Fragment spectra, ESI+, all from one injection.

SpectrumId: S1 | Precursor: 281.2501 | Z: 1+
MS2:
121.1014[999] C9H13+
79.0547[642] C6H7+
95.0860[568] C7H11+
135.1154[533] C10H15+
191.1784[469] C14H23+
67.0545[429] C5H7+
93.0701[374] C7H9+
109.1002[331] C8H13+
91.0549[326] C7H7+
107.0869[306]
END
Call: Composition C18H33O2+; not identified further. It comes off at 10.2 min.
Candidates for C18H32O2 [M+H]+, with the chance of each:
- CCOC1CC2C(C)(CCC3C(C)(C)CCCC32C)O1 0.06
- COC1(C)CCC2C(C)(C)CCCC2(C)C1CC(C)=O 0.05
- something else 0.89

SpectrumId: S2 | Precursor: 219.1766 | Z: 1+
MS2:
91.0539[999] C7H7+
105.0696[689] C8H9+
67.0540[573] C5H7+
131.0849[480] C10H11+
79.0534[420] C6H7+
107.0854[338] C8H11+
105.0446[315]
95.0484[310] C6H7O+
93.0700[280] C7H9+
119.0848[249] C9H11+
END
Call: Composition C15H23O+; not identified further. It comes off at 10.1 min.

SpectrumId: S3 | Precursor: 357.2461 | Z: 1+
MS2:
165.0540[999] C9H9O3+
163.0387[289] C9H7O3+
166.0580[102]
81.0702[81] C6H9+
95.0848[50] C7H11+
END
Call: C23H33O3+; most likely C23H32O3 as [M+H]+. No structure assigned. It comes off at 10.3 min.
Candidates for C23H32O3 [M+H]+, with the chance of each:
- CC(C)=CCCC(C)=CCCC(C)=CCc1c(O)cc(C)c(C=O)c1O 0.09
- 1-Formylneogrifolin, CC(C)=CCCC(C)=CCCC(C)=CCc1c(C)c(C=O)cc(O)c1O 0.05
- something else 0.86

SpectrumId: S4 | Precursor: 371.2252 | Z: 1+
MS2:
353.2099[999] C23H29O3+
163.0386[775] C9H7O3+
221.0809[293] C12H13O4+
354.2131[270]
371.2225[195] C23H31O4+ precursor
165.0538[193] C9H9O3+
217.0848[186] C13H13O3+
203.0700[149] C12H11O3+
229.0841[141] C14H13O3+
135.0432[104] C8H7O2+
END
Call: Composition C23H31O4+; not identified further. It comes off at 10.2 min.

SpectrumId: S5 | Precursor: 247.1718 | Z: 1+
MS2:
99.0437[999] C5H7O2+
247.1685[596] C16H23O2+ precursor
91.0539[340] C7H7+
125.0597[325] C7H9O2+
176.0828[254] C11H12O2+•
177.0914[246] C11H13O2+
189.0894[218] C12H13O2+
128.0620[162] C10H8+•
115.0540[154] C9H7+
190.0947[138]
END
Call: Composition C16H23O2+; not identified further. It comes off at 10.2 min.

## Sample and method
Sample origin: Stachybotrys
Acquired on: Xevo G2 Q-Tof
Study: Stachybotrys at
